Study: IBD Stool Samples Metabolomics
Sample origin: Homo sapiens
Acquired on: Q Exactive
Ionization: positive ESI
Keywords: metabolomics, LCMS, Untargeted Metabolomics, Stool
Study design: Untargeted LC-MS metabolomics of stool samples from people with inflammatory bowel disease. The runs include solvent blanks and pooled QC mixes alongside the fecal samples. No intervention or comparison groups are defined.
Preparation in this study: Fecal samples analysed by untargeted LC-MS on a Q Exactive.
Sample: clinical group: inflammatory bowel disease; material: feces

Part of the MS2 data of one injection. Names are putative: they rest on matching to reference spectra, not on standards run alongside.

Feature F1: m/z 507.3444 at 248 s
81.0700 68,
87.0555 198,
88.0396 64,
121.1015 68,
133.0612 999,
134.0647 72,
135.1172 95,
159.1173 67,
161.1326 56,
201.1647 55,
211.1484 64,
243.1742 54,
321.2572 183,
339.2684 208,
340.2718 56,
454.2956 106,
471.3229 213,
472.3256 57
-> Fragments: 471.3229 C28H43N2O4+, 133.0612 C4H9N2O3+. [M+H]+ of C28H46N2O6: Asn-UDCA, CC(CCC(=O)NC(CC(N)=O)C(=O)O)C1CCC2C3C(O)CC4CC(O)CCC4(C)C3CCC12C, or an isomer much like it.

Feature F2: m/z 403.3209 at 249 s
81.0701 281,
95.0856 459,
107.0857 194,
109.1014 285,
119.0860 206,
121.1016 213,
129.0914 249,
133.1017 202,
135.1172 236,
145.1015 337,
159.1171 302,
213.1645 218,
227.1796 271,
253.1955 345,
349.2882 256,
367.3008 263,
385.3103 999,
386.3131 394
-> Assigned ions: 385.3103 C26H41O2+, 145.1015 C11H13+, 95.0856 C7H11+. The ion is C26H43O3+.

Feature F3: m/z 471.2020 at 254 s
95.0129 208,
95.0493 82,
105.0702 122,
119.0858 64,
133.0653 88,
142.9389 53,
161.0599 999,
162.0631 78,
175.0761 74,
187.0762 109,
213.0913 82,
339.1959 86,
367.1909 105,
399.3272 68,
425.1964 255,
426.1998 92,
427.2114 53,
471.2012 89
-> Losses: CH2O2 (formic acid (or H2O + CO)) to 425.1964. Formula C26H30O8, ion [M+H]+. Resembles Limonin (C1OC(=O)CC2OC(C)(C)C3CC(=O)C4(C)C(CCC5(C)C(c6ccoc6)OC(=O)C6OC654)C123) but not peak for peak; possibly an isomer.

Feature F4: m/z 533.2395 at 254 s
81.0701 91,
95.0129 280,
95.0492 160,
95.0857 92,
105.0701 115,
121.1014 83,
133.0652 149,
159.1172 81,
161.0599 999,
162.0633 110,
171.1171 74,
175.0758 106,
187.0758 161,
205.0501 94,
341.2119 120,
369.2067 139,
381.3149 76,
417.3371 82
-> Peaks explained: 187.0758 C12H11O2+, 161.0599 C10H9O2+, 95.0492 C6H7O+, 95.0129 C5H3O2+. C28H37O10+; most likely C28H36O10 as [M+H]+. No structure assigned.
Chance of each structure for C28H36O10 [M+H]+: Nomilinic acid, CC(=O)OC(CC(=O)O)C1(C)C(C(C)(C)O)CC(=O)C2(C)C1CCC1(C)C(c3ccoc3)OC(=O)C3OC312, p=0.16; CC(=O)OC1CC2C(C)(C)OC(=O)CC(O)C2(C)C2C(O)CC3(C)C(c4ccoc4)OC(=O)C4OC43C12C, p=0.07; CC(=O)OC(C)(C)C1C(=O)CC2(C)C(CCC3(C)C(c4ccoc4)OC(=O)C4OC432)C1(C)C(O)CC(=O)O, p=0.06; something else, p=0.71

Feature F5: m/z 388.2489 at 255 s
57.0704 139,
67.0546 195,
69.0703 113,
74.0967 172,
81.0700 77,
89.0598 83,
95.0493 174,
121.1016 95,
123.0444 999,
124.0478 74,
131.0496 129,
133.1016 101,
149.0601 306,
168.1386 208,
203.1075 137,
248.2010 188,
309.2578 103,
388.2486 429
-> Assigned ions: 168.1386 C10H18NO+, 149.0601 C9H9O2+, 123.0444 C7H7O2+, 67.0546 C5H7+. The ion is C23H34NO4+.

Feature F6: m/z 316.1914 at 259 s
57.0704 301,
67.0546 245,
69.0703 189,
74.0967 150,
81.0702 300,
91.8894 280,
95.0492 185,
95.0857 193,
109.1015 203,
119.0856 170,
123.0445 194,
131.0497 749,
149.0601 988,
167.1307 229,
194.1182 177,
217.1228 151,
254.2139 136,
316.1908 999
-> Fragments: 149.0601 C9H9O2+, 131.0497 C9H7O+. The ion is C19H26NO3+.

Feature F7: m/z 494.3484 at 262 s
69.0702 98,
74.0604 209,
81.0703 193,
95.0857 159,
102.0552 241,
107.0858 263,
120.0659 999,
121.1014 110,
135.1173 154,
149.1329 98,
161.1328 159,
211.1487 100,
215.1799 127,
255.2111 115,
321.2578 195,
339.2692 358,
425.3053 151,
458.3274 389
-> Assigned ions: 458.3274 C28H44NO4+, 120.0659 C4H10NO3+, 107.0858 C8H11+. [M+H]+ of C28H47NO6: Thr-DCA, CC(O)C(NC(=O)CCC(C)C1CCC2C3CCC4CC(O)CCC4(C)C3CC(O)C12C)C(=O)O, or an isomer much like it.
Chance of each structure for C28H47NO6 [M+H]+: Thr-DCA, CC(O)C(NC(=O)CCC(C)C1CCC2C3CCC4CC(O)CCC4(C)C3CC(O)C12C)C(=O)O, p=0.10; CC(CCC(=O)NC(CCO)C(=O)O)C1CCC2C3CCC4CC(O)CCC4(C)C3CC(O)C12C (in silico), p=0.03; something else, p=0.87

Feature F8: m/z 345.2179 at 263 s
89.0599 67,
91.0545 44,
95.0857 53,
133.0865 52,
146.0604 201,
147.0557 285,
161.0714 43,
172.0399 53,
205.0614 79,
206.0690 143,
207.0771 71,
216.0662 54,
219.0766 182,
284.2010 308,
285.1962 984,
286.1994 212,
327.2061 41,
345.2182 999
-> Fragment formulas: 285.1962 C18H25N2O+, 284.2010 C19H26NO+, 147.0557 C8H7N2O+, 146.0604 C9H8NO+. C20H29N2O3+; most likely C20H28N2O3 as [M+H]+. No structure assigned.

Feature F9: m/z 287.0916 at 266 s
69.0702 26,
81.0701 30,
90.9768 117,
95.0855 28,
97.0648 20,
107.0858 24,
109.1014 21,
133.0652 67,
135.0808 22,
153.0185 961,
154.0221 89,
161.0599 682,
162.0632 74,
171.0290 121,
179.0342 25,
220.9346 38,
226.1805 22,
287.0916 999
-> Fragments: 171.0290 C7H7O5+, 161.0599 C10H9O2+, 153.0185 C7H5O4+, 133.0652 C9H9O+. isosakuranetin, C16H14O5, [M+H]+, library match (level 2). SMILES COc1ccc(C2CC(=O)c3c(O)cc(O)cc3O2)cc1

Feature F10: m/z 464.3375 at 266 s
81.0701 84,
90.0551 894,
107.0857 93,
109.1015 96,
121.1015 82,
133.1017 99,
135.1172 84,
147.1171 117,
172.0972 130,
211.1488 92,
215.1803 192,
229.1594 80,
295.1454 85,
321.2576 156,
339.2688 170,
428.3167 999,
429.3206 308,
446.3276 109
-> C27H46NO5+; most likely C27H45NO5 as [M+H]+. No structure assigned.

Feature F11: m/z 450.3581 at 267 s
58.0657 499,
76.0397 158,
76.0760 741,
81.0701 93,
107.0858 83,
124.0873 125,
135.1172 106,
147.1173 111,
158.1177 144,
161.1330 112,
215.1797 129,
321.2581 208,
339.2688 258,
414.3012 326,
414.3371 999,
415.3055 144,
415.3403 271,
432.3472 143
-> Peaks explained: 414.3371 C27H44NO2+, 339.2688 C24H35O+, 76.0760 C3H10NO+, 58.0657 C3H8N+. The ion is C27H48NO4+.

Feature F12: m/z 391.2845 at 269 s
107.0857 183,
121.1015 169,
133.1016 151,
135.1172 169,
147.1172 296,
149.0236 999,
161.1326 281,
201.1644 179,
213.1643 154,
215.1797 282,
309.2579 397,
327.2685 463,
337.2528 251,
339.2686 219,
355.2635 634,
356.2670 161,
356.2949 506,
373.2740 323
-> Assigned ions: 355.2635 C24H35O2+, 327.2685 C23H35O+, 149.0236 C8H5O3+. The ion is C24H39O4+. May be an in-source fragment.

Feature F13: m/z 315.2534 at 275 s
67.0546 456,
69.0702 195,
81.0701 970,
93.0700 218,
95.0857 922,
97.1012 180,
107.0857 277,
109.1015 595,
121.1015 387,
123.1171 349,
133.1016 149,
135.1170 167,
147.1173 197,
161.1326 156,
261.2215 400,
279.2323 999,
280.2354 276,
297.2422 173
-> Fragments: 279.2323 C18H31O2+, 81.0701 C6H9+. C18H35O4+; most likely C18H34O4 as [M+H]+. No structure assigned.
Chance of each structure for C18H34O4 [M+H]+: 18-hydroxy-(9,10)-epoxy-octadecanoate, O=C(O)CCCCCCCC1OC1CCCCCCCCO, p=0.10; something else, p=0.90

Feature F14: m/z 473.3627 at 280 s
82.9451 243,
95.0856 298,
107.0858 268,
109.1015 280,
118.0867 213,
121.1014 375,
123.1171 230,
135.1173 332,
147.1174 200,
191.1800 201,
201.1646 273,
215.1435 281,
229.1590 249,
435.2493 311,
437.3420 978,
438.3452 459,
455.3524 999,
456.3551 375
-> Fragment formulas: 455.3524 C30H47O3+, 437.3420 C30H45O2+. C30H49O4+; most likely C30H48O4 as [M+H]+. No structure assigned.

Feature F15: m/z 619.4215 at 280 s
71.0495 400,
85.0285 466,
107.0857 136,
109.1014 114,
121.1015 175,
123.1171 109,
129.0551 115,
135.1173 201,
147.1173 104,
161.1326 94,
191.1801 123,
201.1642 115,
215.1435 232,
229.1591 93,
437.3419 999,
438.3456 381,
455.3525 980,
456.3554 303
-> Assigned ions: 455.3525 C30H47O3+, 437.3419 C30H45O2+, 215.1435 C15H19O+, 135.1173 C10H15+, 85.0285 C4H5O2+, 71.0495 C4H7O+. C36H59O8+; most likely C36H58O8 as [M+H]+. No structure assigned.

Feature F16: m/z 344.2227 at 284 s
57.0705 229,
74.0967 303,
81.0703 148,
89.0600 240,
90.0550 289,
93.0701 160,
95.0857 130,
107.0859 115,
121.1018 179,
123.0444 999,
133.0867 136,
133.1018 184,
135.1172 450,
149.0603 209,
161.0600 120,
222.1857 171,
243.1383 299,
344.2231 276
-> Peaks explained: 135.1172 C10H15+, 123.0444 C7H7O2+, 74.0967 C4H12N+. C21H30NO3+; most likely C21H29NO3 as [M+H]+. No structure assigned.
Chance of each structure for C21H29NO3 [M+H]+: CC(C)CNC(=O)C=CC=CCCCCC=Cc1ccc(O)c(O)c1 (in silico), p=0.14; something else, p=0.86

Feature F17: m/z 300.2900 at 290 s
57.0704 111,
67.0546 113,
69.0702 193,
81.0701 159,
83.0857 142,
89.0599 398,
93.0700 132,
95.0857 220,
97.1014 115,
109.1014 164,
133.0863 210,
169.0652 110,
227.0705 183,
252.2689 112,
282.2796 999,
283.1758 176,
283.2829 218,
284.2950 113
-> Assigned ions: 282.2796 C18H36NO+, 95.0857 C7H11+, 69.0702 C5H9+. C18H38NO2+; most likely C18H37NO2 as [M+H]+. No structure assigned.

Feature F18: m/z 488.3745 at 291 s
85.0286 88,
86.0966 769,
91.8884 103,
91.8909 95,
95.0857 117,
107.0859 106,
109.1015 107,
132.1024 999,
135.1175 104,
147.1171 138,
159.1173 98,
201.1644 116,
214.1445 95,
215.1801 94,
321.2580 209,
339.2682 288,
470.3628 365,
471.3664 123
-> Assigned ions: 470.3628 C30H48NO3+, 339.2682 C24H35O+, 147.1171 C11H15+, 132.1024 C6H14NO2+, 95.0857 C7H11+, 86.0966 C5H12N+. The ion is C30H50NO4+.

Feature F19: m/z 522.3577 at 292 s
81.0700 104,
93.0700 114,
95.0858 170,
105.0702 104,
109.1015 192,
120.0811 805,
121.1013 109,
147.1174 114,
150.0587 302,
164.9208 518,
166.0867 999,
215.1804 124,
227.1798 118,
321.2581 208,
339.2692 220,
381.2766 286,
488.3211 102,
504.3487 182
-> Assigned ions: 166.0867 C9H12NO2+, 120.0811 C8H10N+. The ion is C33H48NO4+.
Chance of each structure: CC(CCC(=O)NC(Cc1ccccc1)C(=O)O)C1CCC2C3CC=C4CC(O)CCC4(C)C3CCC12C as [M+H]+, p=0.30; Phe-DCA, CC(CCC(=O)NC(Cc1ccccc1)C(=O)O)C1CCC2C3CCC4CC(O)CCC4(C)C3CC(O)C12C as [M+H-H2O]+, p=0.09; Phenylalanine conjugated chenodeoxycholic acid, CC(CCC(=O)NC(Cc1ccccc1)C(=O)O)C1CCC2C3C(O)CC4CC(O)CCC4(C)C3CCC12C as [M+H-H2O]+, p=0.04; CC(CCC(=O)NC(Cc1ccccc1)C(=O)O)C1CCC2C3CCC4C=CCCC4(C)C3CC(O)C12C as [M+H]+ (in silico), p=0.03; something else, p=0.54

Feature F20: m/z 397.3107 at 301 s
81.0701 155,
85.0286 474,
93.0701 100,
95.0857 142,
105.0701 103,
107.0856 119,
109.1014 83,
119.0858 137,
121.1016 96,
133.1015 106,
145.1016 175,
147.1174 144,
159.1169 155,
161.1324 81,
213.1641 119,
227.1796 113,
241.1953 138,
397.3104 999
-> Peaks explained: 145.1016 C11H13+, 85.0286 C4H5O2+, 81.0701 C6H9+. The ion is C27H41O2+.

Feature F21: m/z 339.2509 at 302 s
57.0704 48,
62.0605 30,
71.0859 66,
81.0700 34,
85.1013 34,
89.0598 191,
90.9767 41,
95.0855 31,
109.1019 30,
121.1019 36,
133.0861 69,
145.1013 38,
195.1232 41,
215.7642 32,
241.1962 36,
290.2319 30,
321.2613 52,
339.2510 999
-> Fragments: 145.1013 C11H13+, 121.1019 C9H13+, 71.0859 C5H11+, 57.0704 C4H9+. C18H36NaO4+; most likely C18H36O4 as [M+Na]+. No structure assigned.

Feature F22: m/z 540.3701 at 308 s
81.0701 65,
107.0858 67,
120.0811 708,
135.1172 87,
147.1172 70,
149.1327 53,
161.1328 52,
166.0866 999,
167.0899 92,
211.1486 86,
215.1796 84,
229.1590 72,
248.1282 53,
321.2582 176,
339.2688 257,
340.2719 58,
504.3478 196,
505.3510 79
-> Losses: H4O2 (two waters) to 504.3478. Diagnostic: 120.0811 phenylalanine immonium. C33H49NO5, seen as [M+H]+. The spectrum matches Phe-DCA, CC(CCC(=O)NC(Cc1ccccc1)C(=O)O)C1CCC2C3CCC4CC(O)CCC4(C)C3CC(O)C12C (MSI level 2). Could also be Phe-HDCA (CC(CCC(=O)NC(Cc1ccccc1)C(=O)O)C1CCC2C3CC(O)C4CC(O)CCC4(C)C3CCC12C).

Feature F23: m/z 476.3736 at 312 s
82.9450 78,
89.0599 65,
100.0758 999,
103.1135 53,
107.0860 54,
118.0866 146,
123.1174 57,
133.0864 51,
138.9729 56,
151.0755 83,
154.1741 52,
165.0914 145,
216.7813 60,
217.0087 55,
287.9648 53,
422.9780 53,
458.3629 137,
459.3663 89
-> Fragments: 165.0914 C10H13O2+, 118.0866 C5H12NO2+, 100.0758 C5H10NO+. The ion is C29H50NO4+.

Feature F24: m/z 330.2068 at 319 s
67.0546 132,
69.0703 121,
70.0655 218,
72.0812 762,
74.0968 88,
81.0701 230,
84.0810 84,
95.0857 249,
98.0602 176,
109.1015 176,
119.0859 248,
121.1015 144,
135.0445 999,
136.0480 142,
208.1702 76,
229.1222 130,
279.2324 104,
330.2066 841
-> Assigned ions: 135.0445 C8H7O2+, 119.0859 C9H11+, 95.0857 C7H11+, 72.0812 C4H10N+. C20H28NO3+; most likely C20H27NO3 as [M+H]+. No structure assigned. Likely class: Benzodioxoles.
Chance of each structure for C20H27NO3 [M+H]+: Piperamide-C9:1, O=C(CCCCCCC=Cc1ccc2c(c1)OCO2)N1CCCC1, p=0.47; CC(C)CNC(=O)C=CCCCC=CCc1ccc2c(c1)OCO2, p=0.03; something else, p=0.50

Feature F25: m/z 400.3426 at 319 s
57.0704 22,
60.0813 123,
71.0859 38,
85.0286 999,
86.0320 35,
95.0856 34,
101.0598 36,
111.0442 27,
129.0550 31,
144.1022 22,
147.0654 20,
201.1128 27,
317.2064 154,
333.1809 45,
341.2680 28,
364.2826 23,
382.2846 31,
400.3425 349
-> Lipid: CAR 16:0 (C23H45NO4, [M+H]+).

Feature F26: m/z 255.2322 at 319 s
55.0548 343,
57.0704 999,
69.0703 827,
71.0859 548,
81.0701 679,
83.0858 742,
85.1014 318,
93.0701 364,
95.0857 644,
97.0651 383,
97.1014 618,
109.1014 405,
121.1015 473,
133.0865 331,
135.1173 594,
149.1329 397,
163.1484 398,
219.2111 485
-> Peaks explained: 97.1014 C7H13+, 95.0857 C7H11+, 83.0858 C6H11+, 81.0701 C6H9+, 69.0703 C5H9+, 57.0704 C4H9+. The ion is C16H31O2+. Likely class: Fatty Acyls.

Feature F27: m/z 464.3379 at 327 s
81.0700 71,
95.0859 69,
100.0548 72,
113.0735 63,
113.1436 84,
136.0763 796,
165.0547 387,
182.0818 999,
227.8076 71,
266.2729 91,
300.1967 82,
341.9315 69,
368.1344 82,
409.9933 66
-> C27H46NO5+; most likely C27H45NO5 as [M+H]+. No structure assigned.

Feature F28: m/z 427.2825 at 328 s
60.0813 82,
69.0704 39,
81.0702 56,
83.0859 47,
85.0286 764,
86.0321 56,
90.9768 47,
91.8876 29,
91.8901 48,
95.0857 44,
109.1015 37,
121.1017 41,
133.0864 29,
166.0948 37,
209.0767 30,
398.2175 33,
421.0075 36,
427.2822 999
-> [M+Na]+ of C25H40O4: methyl (3alpha)-3-hydroxy-12-oxocholan-24-oate, COC(=O)CCC(C)C1CCC2C3CCC4CC(O)CCC4(C)C3CC(=O)C12C, or an isomer much like it. This ion alone may not settle the call.

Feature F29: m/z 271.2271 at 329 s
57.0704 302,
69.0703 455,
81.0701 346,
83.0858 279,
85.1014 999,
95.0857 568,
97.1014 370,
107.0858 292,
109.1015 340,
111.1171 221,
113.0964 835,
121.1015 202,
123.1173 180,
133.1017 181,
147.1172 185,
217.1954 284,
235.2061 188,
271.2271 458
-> Peaks explained: 113.0964 C7H13O+, 85.1014 C6H13+. Level 3: related to FA 18:1;O2, with -C2H4O (-44.0262 Da). Formula C16H30O3, [M+H]+. The scaffold is a hypothesis.
